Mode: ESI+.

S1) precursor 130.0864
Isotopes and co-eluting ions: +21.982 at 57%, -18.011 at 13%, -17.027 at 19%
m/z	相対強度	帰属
58.0661	0.145	C3H8N+ loss of C3H4O2
67.0552	0.162	C5H7+ loss of CH5NO2
69.0708	0.083	C5H9+ loss of CH3NO2
70.0658	0.546	C4H8N+ loss of C2H4O2
84.0453	0.138	C4H6NO+ loss of C2H6O
84.0818	0.137	C5H10N+ loss of CH2O2
85.0656	0.130	C5H9O+ loss of CH3NO
88.0764	0.100	C4H10NO+ loss of C2H2O
95.0495	0.086	C6H7O+ loss of H2O + NH3
95.9540	0.072
112.0759	0.749	C6H10NO+ loss of H2O
113.0605	0.124	C6H9O2+ loss of NH3
130.0863	1.000	C6H12NO2+ precursor
Annotation: Likely formula C6H11NO2 ([M+H]+, ion C6H12NO2+). RT = 142 s CE 35.
Possible structures for C6H11NO2 [M+H]+ (probability): 3-iminohexanoic acid, CCCC(=N)CC(=O)O, p=6% | 5-iminohexanoic acid, CC(=N)CCCC(=O)O, p=4% | O=C(O)CC1CCCN1, p=4% | not listed, p=86%

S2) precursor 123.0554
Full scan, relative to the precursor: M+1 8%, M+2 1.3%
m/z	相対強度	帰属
80.0501	0.066	C5H6N+ loss of HNCO
96.0448	0.025	C5H6NO+ loss of HCN
106.0290	0.006	C6H4NO+ loss of NH3
123.0554	1.000	C6H7N2O+ precursor
Annotation: Nicotinamide, NC(=O)c1cccnc1; C6H6N2O, [M+H]+. No standard was run. RT = 145 s CE 35.
Possible structures for C6H6N2O [M+H]+ (probability): Nicotinamide, NC(=O)c1cccnc1, p=91% | not listed, p=9%

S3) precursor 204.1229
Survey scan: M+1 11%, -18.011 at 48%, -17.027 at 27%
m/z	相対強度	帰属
81.0709	0.196	C6H9+
83.0498	1.000	C5H7O+
86.0971	0.369	C5H12N+
88.9386	0.131
89.9239	0.126
90.0556	0.803	C3H8NO2+
94.8606	0.111
95.0862	0.510	C7H11+
102.0554	0.162	C4H8NO2+
110.0608	0.176	C6H8NO+ loss of C3H10O3
123.0808	0.880	C8H11O+ loss of CH7NO3
123.1169	0.130
133.0323	0.231
136.0625	0.259
141.0917	0.489	C8H13O2+ loss of CH5NO2
151.0755	0.283	C9H11O2+ loss of 2 H2O + NH3
158.1184	0.525	C8H16NO2+ loss of CH2O2
159.1022	0.401	C8H15O3+ loss of CH3NO
169.0862	0.318	C9H13O3+ loss of H2O + NH3
187.0971	0.523	C9H15O4+ loss of NH3
204.1229	0.150	C9H18NO4+ precursor
Annotation: Ion formula C9H18NO4+; adduct and structure open. RT = 148 s CE 35.

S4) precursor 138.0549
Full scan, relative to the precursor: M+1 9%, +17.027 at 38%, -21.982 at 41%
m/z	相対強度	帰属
58.9523	0.018
110.0603	0.277	C6H8NO+ loss of CO
111.0552	0.037
138.0550	1.000	C7H8NO2+ precursor
Annotation: Ion formula C7H8NO2+; adduct and structure open. RT = 151 s CE 35.

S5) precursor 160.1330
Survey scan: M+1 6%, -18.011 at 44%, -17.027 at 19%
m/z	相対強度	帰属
88.0762	0.177	C4H10NO+ loss of C4H8O
98.0967	1.000	C6H12N+ loss of C2H6O2
109.8578	0.114
116.1077	0.435	C6H14NO+ loss of C2H4O
117.9148	0.129
134.1178	0.168	C6H16NO2+ loss of C2H2
144.1021	0.696	C7H14NO2+ loss of CH4
144.1390	0.234
Annotation: Ion formula C8H18NO2+; adduct and structure open. RT = 154 s CE 35.

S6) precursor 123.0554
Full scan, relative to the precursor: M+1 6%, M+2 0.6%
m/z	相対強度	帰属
80.0500	0.069	C5H6N+ loss of HNCO
96.0448	0.025	C5H6NO+ loss of HCN
106.0289	0.006	C6H4NO+ loss of NH3
123.0554	1.000	C6H7N2O+ precursor
Annotation: Nicotinamide, NC(=O)c1cccnc1; C6H6N2O, [M+H]+. No standard was run. RT = 167 s CE 35.
Possible structures for C6H6N2O [M+H]+ (probability): Nicotinamide, NC(=O)c1cccnc1, p=91% | not listed, p=9%

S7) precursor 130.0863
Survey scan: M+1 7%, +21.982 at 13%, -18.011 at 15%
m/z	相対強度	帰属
58.0659	0.093	C3H8N+ loss of C3H4O2
70.0658	0.049	C4H8N+ loss of C2H4O2
73.0288	0.029
84.0448	0.075	C4H6NO+ loss of C2H6O
84.0813	0.230	C5H10N+ loss of CH2O2
86.0065	0.024
88.0761	0.027
94.0660	0.026
95.0496	0.038
101.0601	0.052	C5H9O2+ loss of CH3N
112.0760	1.000	C6H10NO+ loss of H2O
113.0597	0.036
130.0863	0.845	C6H12NO2+ precursor
Annotation: Ion formula C6H12NO2+; adduct and structure open. RT = 170 s CE 35.

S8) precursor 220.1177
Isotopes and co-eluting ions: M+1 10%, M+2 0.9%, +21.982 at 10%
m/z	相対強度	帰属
69.0706	0.024	C5H9+
72.0451	0.098	C3H6NO+
85.0653	0.085	C5H9O+
87.0811	0.028	C5H11O+
90.0555	1.000	C3H8NO2+
95.0497	0.044	C6H7O+
98.0240	0.119	C4H4NO2+
100.0397	0.041	C4H6NO2+
103.0757	0.126	C5H11O2+ from *C(O)C(C)(C)CO
113.0599	0.037	C6H9O2+
116.0344	0.197	C4H6NO3+ from *C(=O)NCCC(=O)O
124.0758	0.168	C7H10NO+ loss of C2H8O4
142.0863	0.104	C7H12NO2+ loss of C2H6O3
160.0968	0.042	C7H14NO3+ from *CNC(=O)C(O)C(C)(C)CO
166.0861	0.035	C9H12NO2+ loss of 3 H2O
174.1128	0.031	C8H16NO3+ loss of CH2O2
184.0968	0.311	C9H14NO3+ loss of 2 H2O
202.1073	0.440	C9H16NO4+ loss of H2O
220.1177	0.186	C9H18NO5+ precursor
Annotation: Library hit: pantothenic acid; C9H17NO5; [M+H]+; O=C(O)CCNC(=O)C(O)C(C)(C)CO. No standard was run, so an isomer is possible. RT = 173 s CE 35.

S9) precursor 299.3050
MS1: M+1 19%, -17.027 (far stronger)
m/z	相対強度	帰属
57.0708	0.104	C4H9+
69.0707	0.270	C5H9+
71.0863	0.092	C5H11+
72.0816	0.046	C4H10N+
81.0705	0.136	C6H9+
83.0861	0.387	C6H11+
85.1020	0.109	C6H13+
93.0709	0.079	C7H9+
95.0860	0.226	C7H11+
97.0655	0.122	C6H9O+
97.1017	0.451	C7H13+
100.0764	0.123	C5H10NO+
107.0862	0.120	C8H11+
109.1014	0.145	C8H13+
111.0813	0.119	C7H11O+
111.1173	0.225	C8H15+
114.0915	0.164	C6H12NO+
121.1014	0.196	C9H13+
123.1175	0.093	C9H15+
125.0970	0.093	C8H13O+
125.1326	0.057	C9H17+
128.1075	0.088	C7H14NO+
135.1169	0.220	C10H15+
136.0617	0.199
137.0657	0.119
137.1326	0.061	C10H17+
139.1121	0.057	C9H15O+
142.1234	0.068	C8H16NO+
149.1327	0.141	C11H17+
163.1487	0.075	C12H19+
177.1643	0.047
247.2417	0.184
265.2542	0.105
268.2633	1.000
282.2785	0.348	C18H36NO+ loss of NH3
299.3081	0.044	C18H39N2O+ precursor
Annotation: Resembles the [M+H]+ spectrum of FA 18:1 amide (m/z 282.2791); the precursor differs by +H3N. That gives C18H39N2O+. Suggests ammonia added, most simply the ammonium adduct of the same compound. The link is tentative. RT = 177 s CE 35.

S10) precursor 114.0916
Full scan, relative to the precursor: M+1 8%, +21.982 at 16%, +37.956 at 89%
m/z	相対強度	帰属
70.0657	1.000	C4H8N+ loss of C2H4O
88.0764	0.230	C4H10NO+ loss of C2H2
98.0606	0.505	C5H8NO+ loss of CH4
99.0444	0.225
Annotation: Ion formula C6H12NO+; adduct and structure open. RT = 180 s CE 35.
Possible structures for C6H11NO [M+H]+ (probability): 2,4,5-trimethyl-2,5-dihydro-1,3-oxazole, CC1=NC(C)OC1C, p=26% | not listed, p=74%

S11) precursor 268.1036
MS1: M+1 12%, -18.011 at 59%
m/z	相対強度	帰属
136.0618	1.000	C5H6N5+
Annotation: Ion formula C10H14N5O4+; adduct and structure open. RT = 180 s CE 35.
Possible structures for C10H13N5O4 [M+H]+ (probability): Adenosine, Nc1ncnc2c1ncn2C1OC(CO)C(O)C1O, p=18% | 2-(hydroxymethyl)-5-(2-imino-1H-purin-9-yl)oxolane-3,4-diol, N=c1nc2c(c[nH]1)ncn2C1OC(CO)C(O)C1O, p=5% | 2-(6-aminopurin-9-yl)oxane-3,4,5-triol, Nc1ncnc2c1ncn2C1OCC(O)C(O)C1O, p=3% | not listed, p=74%

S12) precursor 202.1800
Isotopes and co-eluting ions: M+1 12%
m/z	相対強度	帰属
62.0608	0.090	C2H8NO+
72.0815	0.024
85.0653	0.027	C5H9O+
102.0918	0.380	C5H12NO+
118.0773	0.010
118.0865	0.014
123.1170	0.022	C9H15+ loss of C2H9NO2
139.0753	0.015
146.1174	0.021	C7H16NO2+ loss of C4H8
156.1022	0.008
184.0972	0.011
185.1370	0.023
202.1801	1.000	C11H24NO2+ precursor
Annotation: Level 2: 4-Hydroxy-1-(2-hydroxyethyl)-2,2,6,6-tetramethylpiperidine | C11H23NO2 | [M+H]+ | CC1(C)CC(O)CC(C)(C)N1CCO. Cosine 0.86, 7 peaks. RT = 183 s CE 35.

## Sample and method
Organism: Mus musculus
Acquired on: Thermo Q Exactive Orbitrap
Preparation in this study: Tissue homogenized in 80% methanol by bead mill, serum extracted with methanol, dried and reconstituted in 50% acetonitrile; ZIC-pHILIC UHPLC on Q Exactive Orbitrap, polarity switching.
Genotype: Akita diabetic dam
Treatment: 13C-glucose infusion of dam for 3 hours
Time: embryonic day 12
Health: diabetic pregnancy (hyperglycemic)
Material: fetal heart
Study: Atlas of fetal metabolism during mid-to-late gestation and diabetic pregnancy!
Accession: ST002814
